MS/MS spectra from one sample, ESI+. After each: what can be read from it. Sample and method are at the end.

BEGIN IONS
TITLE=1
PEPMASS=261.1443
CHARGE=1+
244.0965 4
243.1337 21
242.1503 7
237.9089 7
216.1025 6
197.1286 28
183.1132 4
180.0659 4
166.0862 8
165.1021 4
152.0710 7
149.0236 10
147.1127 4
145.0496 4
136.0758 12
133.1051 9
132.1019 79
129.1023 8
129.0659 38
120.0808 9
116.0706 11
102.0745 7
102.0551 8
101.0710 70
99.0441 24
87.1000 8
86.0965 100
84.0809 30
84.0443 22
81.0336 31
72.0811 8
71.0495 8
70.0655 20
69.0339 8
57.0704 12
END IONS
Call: Likely formula C11H20N2O5 ([M+H]+, ion C11H21N2O5+). Class: Carboxylic acids and derivatives. Estimated probability 0.94. RT = 0.7 min.
Peak assignments: 243.1337 C11H19N2O4+; 197.1286 C10H17N2O2+; 183.1132 C9H15N2O2+; 180.0659 C9H10NO3+; 166.0862 C9H12NO2+; 165.1021 C9H13N2O+; 152.0710 C8H10NO2+; 147.1127 C6H15N2O2+; 145.0496 C6H9O4+; 136.0758 C8H10NO+; 132.1019 C6H14NO2+; 129.1023 C6H13N2O+; 129.0659 C5H9N2O2+; 120.0808 C8H10N+; 116.0706 C5H10NO2+; 102.0551 C4H8NO2+; 101.0710 C4H9N2O+; 99.0441 C5H7O2+; 86.0965 C5H12N+; 84.0809 C5H10N+; 84.0443 C4H6NO+; 81.0336 C5H5O+; 72.0811 C4H10N+; 71.0495 C4H7O+; 70.0655 C4H8N+; 69.0339 C4H5O+; 57.0704 C4H9+
Chance of each structure for C11H20N2O5 [M+H]+: Glu-Leu, CC(C)CC(NC(=O)C(N)CCC(=O)O)C(=O)O (0.18); glutamylisoleucine, CCC(C)C(NC(=O)C(N)CCC(=O)O)C(=O)O (0.10); none of these (0.72)

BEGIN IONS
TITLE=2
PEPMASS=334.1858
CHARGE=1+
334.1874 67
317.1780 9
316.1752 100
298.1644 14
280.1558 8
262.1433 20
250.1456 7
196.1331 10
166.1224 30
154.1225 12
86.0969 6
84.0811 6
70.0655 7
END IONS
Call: Likely formula C15H27NO7 ([M+H]+, ion C15H28NO7+). Estimated probability 0.90. RT = 1.5 min.
Peak assignments: 334.1874 precursor; 316.1752 C15H26NO6+; 298.1644 C15H24NO5+; 262.1433 C15H20NO3+; 196.1331 C11H18NO2+; 166.1224 C10H16NO+; 154.1225 C9H16NO+; 86.0969 C5H12N+; 84.0811 C5H10N+; 70.0655 C4H8N+

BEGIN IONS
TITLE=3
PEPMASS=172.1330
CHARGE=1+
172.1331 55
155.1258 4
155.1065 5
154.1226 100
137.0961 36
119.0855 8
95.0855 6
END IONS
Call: [M+H]+ of gabapentin (C9H17NO2); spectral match. O=C(O)CC1(CN)CCCCC1. Class: Carboxylic acids and derivatives. RT = 1.1 min.
Peak assignments: 172.1331 precursor; 155.1065 C9H15O2+; 154.1226 C9H16NO+; 137.0961 C9H13O+; 119.0855 C9H11+; 95.0855 C7H11+

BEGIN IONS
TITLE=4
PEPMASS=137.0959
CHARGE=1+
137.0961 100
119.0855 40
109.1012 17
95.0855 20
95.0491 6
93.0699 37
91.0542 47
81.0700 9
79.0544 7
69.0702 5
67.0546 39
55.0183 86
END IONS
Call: Composition C9H13O+; not identified further. May be an in-source fragment. Estimated probability 0.99. RT = 0.8 min.
Peak assignments: 137.0961 precursor; 119.0855 C9H11+; 109.1012 C8H13+; 95.0855 C7H11+; 95.0491 C6H7O+; 93.0699 C7H9+; 91.0542 C7H7+; 81.0700 C6H9+; 79.0544 C6H7+; 69.0702 C5H9+; 67.0546 C5H7+; 55.0183 C3H3O+

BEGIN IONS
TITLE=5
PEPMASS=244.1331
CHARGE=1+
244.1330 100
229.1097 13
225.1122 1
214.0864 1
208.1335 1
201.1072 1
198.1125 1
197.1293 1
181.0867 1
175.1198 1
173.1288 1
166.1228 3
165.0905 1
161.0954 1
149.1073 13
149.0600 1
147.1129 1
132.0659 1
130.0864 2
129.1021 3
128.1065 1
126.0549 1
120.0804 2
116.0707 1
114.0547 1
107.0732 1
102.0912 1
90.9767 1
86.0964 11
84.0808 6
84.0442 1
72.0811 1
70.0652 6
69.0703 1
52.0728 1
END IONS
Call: Composition C15H18NO2+; not identified further. Estimated probability 0.97. RT = 1.2 min.
Peak assignments: 244.1330 precursor; 229.1097 C14H15NO2+•; 214.0864 C13H12NO2+; 165.0905 C10H13O2+; 161.0954 C11H13O+; 149.0600 C9H9O2+; 130.0864 C6H12NO2+; 128.1065 C7H14NO+; 126.0549 C6H8NO2+; 120.0804 C8H10N+; 116.0707 C5H10NO2+; 114.0547 C5H8NO2+; 102.0912 C5H12NO+; 86.0964 C5H12N+; 84.0808 C5H10N+; 84.0442 C4H6NO+; 72.0811 C4H10N+; 70.0652 C4H8N+; 69.0703 C5H9+
Chance of each structure for C15H17NO2 [M+H]+: 4-methoxy-N-(4-methoxyphenyl)-N-methylaniline, COc1ccc(N(C)c2ccc(OC)cc2)cc1 (0.11); none of these (0.89)

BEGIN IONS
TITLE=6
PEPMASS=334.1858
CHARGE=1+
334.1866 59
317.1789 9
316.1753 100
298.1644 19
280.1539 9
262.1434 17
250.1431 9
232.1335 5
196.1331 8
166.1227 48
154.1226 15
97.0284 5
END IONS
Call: Likely formula C15H27NO7 ([M+H]+, ion C15H28NO7+). Estimated probability 0.92. RT = 1.3 min.
Peak assignments: 334.1866 precursor; 316.1753 C15H26NO6+; 298.1644 C15H24NO5+; 280.1539 C15H22NO4+; 262.1434 C15H20NO3+; 250.1431 C14H20NO3+; 232.1335 C14H18NO2+; 196.1331 C11H18NO2+; 166.1227 C10H16NO+; 154.1226 C9H16NO+; 97.0284 C5H5O2+

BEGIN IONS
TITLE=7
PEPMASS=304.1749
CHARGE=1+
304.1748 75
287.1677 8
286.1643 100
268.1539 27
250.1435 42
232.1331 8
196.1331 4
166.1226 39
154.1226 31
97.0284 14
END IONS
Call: Likely formula C14H25NO6 ([M+H]+, ion C14H26NO6+). Estimated probability 1.00. RT = 1.3 min.
Peak assignments: 304.1748 precursor; 286.1643 C14H24NO5+; 268.1539 C14H22NO4+; 250.1435 C14H20NO3+; 232.1331 C14H18NO2+; 196.1331 C11H18NO2+; 166.1226 C10H16NO+; 154.1226 C9H16NO+; 97.0284 C5H5O2+
Chance of each structure for C14H25NO6 [M+H]+: O=C(O)CC1(CNCC2(O)OCC(O)C2O)CCCCC1 (in silico) (0.14); CC(C)CC1CC(=O)N(CC2(O)OCC(O)C(O)C2O)C1 (0.03); none of these (0.83)

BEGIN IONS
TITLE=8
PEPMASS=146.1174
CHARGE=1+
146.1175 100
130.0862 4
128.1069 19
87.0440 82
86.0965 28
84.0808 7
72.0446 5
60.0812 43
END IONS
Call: Composition C7H16NO2+; not identified further. Estimated probability 1.00. RT = 0.3 min.
Peak assignments: 146.1175 precursor; 130.0862 C6H12NO2+; 128.1069 C7H14NO+; 87.0440 C4H7O2+; 86.0965 C5H12N+; 84.0808 C5H10N+; 72.0446 C3H6NO+; 60.0812 C3H10N+

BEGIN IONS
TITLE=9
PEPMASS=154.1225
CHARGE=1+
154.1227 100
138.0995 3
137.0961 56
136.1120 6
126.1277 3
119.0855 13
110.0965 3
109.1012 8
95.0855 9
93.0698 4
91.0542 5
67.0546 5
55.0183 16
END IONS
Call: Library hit: gabapentin; C9H17NO2; [M+H-H2O]+; NCC1(CC(=O)O)CCCCC1. Class: Organic acids and derivatives > Carboxylic acids and derivatives. RT = 0.9 min.
Peak assignments: 154.1227 precursor; 137.0961 C9H13O+; 136.1120 C9H14N+; 126.1277 C8H16N+; 119.0855 C9H11+; 110.0965 C7H12N+; 109.1012 C8H13+; 95.0855 C7H11+; 93.0698 C7H9+; 91.0542 C7H7+; 67.0546 C5H7+; 55.0183 C3H3O+

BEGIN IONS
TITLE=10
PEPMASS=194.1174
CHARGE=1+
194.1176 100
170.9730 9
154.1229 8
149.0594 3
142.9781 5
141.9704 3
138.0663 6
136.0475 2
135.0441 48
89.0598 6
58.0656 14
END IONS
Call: Composition C11H16NO2+; not identified further. Estimated probability 0.99. RT = 1.7 min.
Peak assignments: 194.1176 precursor; 149.0594 C9H9O2+; 135.0441 C8H7O2+; 58.0656 C3H8N+
Chance of each structure: 4-[2-(methylamino)propyl]benzoic acid, CNC(C)Cc1ccc(C(=O)O)cc1 as [M+H]+ (0.06); 3,4-Methylenedioxy-N-methylamphetamine (MDMA), CNC(C)Cc1ccc2c(c1)OCO2 as [M+H]+ (0.06); (4-carboxyphenyl)methyl-trimethylazanium, C[N+](C)(C)Cc1ccc(C(=O)O)cc1 as [M]+ (0.05); none of these (0.83)

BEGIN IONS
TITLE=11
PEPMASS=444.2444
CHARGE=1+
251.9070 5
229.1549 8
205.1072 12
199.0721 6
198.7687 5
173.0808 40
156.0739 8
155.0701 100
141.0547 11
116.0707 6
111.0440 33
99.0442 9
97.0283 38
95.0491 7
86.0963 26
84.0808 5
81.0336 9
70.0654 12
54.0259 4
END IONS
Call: Composition C18H38NO11+; not identified further. Class: Organooxygen compounds. Estimated probability 0.95. RT = 1.6 min.
Peak assignments: 205.1072 C9H17O5+; 173.0808 C8H13O4+; 155.0701 C8H11O3+; 141.0547 C7H9O3+; 111.0440 C6H7O2+; 99.0442 C5H7O2+; 97.0283 C5H5O2+; 95.0491 C6H7O+; 81.0336 C5H5O+

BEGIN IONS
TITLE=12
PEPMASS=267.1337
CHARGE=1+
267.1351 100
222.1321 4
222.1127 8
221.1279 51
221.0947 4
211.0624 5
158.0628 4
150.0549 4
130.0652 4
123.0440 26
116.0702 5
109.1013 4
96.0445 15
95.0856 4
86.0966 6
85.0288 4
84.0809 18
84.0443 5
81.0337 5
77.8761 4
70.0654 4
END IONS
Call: Likely formula C13H18N2O4 ([M+H]+, ion C13H19N2O4+). Class: Carboxylic acids and derivatives. Estimated probability 0.79. RT = 1.5 min.
Peak assignments: 267.1351 precursor; 222.1127 C12H16NO3+; 221.1279 C12H17N2O2+; 150.0549 C8H8NO2+; 130.0652 C9H8N+; 123.0440 C7H7O2+; 116.0702 C5H10NO2+; 109.1013 C8H13+; 96.0445 C5H6NO+; 95.0856 C7H11+; 86.0966 C5H12N+; 85.0288 C4H5O2+; 84.0809 C5H10N+; 84.0443 C4H6NO+; 81.0337 C5H5O+; 70.0654 C4H8N+

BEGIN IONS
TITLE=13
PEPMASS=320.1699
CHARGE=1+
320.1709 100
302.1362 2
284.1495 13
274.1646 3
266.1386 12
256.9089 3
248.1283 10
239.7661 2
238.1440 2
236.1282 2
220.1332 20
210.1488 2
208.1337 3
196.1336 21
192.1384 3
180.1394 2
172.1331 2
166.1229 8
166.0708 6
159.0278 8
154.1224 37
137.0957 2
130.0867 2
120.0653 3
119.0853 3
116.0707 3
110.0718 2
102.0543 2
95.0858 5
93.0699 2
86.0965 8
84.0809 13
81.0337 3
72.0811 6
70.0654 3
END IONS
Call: Likely formula C14H25NO7 ([M+H]+, ion C14H26NO7+). Estimated probability 0.97. RT = 1.2 min.
Peak assignments: 320.1709 precursor; 284.1495 C14H22NO5+; 274.1646 C13H24NO5+; 266.1386 C14H20NO4+; 248.1283 C14H18NO3+; 238.1440 C13H20NO3+; 236.1282 C13H18NO3+; 220.1332 C13H18NO2+; 210.1488 C12H20NO2+; 208.1337 C12H18NO2+; 196.1336 C11H18NO2+; 192.1384 C12H18NO+; 172.1331 C9H18NO2+; 166.1229 C10H16NO+; 166.0708 C5H12NO5+; 159.0278 C6H7O5+; 154.1224 C9H16NO+; 137.0957 C9H13O+; 130.0867 C6H12NO2+; 120.0653 C4H10NO3+; 119.0853 C9H11+; 116.0707 C5H10NO2+; 102.0543 C4H8NO2+; 95.0858 C7H11+; 93.0699 C7H9+; 86.0965 C5H12N+; 84.0809 C5H10N+; 81.0337 C5H5O+; 72.0811 C4H10N+; 70.0654 C4H8N+
Chance of each structure for C14H25NO7 [M+H]+: O=C(O)CC1(CNCC(O)C(O)C(O)C(=O)O)CCCCC1 (in silico) (0.06); O=C(O)CC1(CNC(=O)C(O)C(O)C(O)CO)CCCCC1 (in silico) (0.05); none of these (0.89)

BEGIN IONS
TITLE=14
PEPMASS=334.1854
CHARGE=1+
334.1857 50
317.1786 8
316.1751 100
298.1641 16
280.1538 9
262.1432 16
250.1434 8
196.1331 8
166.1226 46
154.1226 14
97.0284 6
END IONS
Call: Likely formula C15H27NO7 ([M+H]+, ion C15H28NO7+). Estimated probability 0.92. RT = 1.0 min.
Peak assignments: 334.1857 precursor; 316.1751 C15H26NO6+; 298.1641 C15H24NO5+; 280.1538 C15H22NO4+; 262.1432 C15H20NO3+; 250.1434 C14H20NO3+; 196.1331 C11H18NO2+; 166.1226 C10H16NO+; 154.1226 C9H16NO+; 97.0284 C5H5O2+

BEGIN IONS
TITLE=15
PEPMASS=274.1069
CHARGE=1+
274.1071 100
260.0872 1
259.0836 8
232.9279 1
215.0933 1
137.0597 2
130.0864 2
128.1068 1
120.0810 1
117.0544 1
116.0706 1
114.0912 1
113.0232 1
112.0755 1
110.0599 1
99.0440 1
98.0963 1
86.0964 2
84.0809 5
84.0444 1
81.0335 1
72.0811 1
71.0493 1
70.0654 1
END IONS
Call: Tentative composition C15H16NO4+. Estimated probability 0.76. RT = 0.7 min.
Peak assignments: 274.1071 precursor; 259.0836 C14H13NO4+•; 137.0597 C8H9O2+; 120.0810 C8H10N+; 117.0544 C5H9O3+; 116.0706 C5H10NO2+; 113.0232 C5H5O3+; 112.0755 C6H10NO+; 110.0599 C6H8NO+; 99.0440 C5H7O2+; 84.0809 C5H10N+; 84.0444 C4H6NO+; 81.0335 C5H5O+; 72.0811 C4H10N+; 71.0493 C4H7O+; 70.0654 C4H8N+

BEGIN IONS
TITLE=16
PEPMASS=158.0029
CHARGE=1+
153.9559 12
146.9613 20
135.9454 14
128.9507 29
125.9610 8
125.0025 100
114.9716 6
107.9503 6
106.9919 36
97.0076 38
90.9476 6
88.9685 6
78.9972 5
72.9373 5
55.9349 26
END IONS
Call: Unknown. RT = 1.5 min

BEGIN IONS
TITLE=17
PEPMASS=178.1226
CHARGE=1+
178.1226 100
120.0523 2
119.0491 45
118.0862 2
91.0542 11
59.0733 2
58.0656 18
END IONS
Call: Composition C11H16NO+; not identified further. Class: Benzene and substituted derivatives. Estimated probability 1.00. RT = 1.5 min.
Peak assignments: 178.1226 precursor; 119.0491 C8H7O+; 91.0542 C7H7+; 58.0656 C3H8N+
Chance of each structure for C11H16NO [M]+: (3-formylphenyl)methyl-trimethylazanium, C[N+](C)(C)Cc1cccc(C=O)c1 (0.34); (2-formylphenyl)methyl-trimethylazanium, C[N+](C)(C)Cc1ccccc1C=O (0.27); trimethyl(phenacyl)azanium, C[N+](C)(C)CC(=O)c1ccccc1 (0.16); (4-formylphenyl)methyl-trimethylazanium, C[N+](C)(C)Cc1ccc(C=O)cc1 (0.04); none of these (0.19)

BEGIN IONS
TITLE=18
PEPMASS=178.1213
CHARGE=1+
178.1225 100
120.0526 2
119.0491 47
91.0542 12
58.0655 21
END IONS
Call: Composition C11H16NO+; not identified further. Estimated probability 1.00. RT = 1.0 min.
Peak assignments: 178.1225 precursor; 119.0491 C8H7O+; 91.0542 C7H7+; 58.0655 C3H8N+
Chance of each structure for C11H16NO [M]+: (2-formylphenyl)methyl-trimethylazanium, C[N+](C)(C)Cc1ccccc1C=O (0.16); trimethyl(phenacyl)azanium, C[N+](C)(C)CC(=O)c1ccccc1 (0.09); (3-formylphenyl)methyl-trimethylazanium, C[N+](C)(C)Cc1cccc(C=O)c1 (0.06); none of these (0.69)

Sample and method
Organism or sample type: Homo sapiens
Acquired on: Q Exactive
Preparation in this study: Fecal samples (200 mg in 1 ml) extracted and analysed by C18 reversed-phase UHPLC on a Thermo Q Exactive in positive mode.
Material: stool
Treatment: stored dry (no buffer)
Method: C18 RP UHPLC positive, Q Exactive
Data set: Neurogerm Core buffer-stored samples.
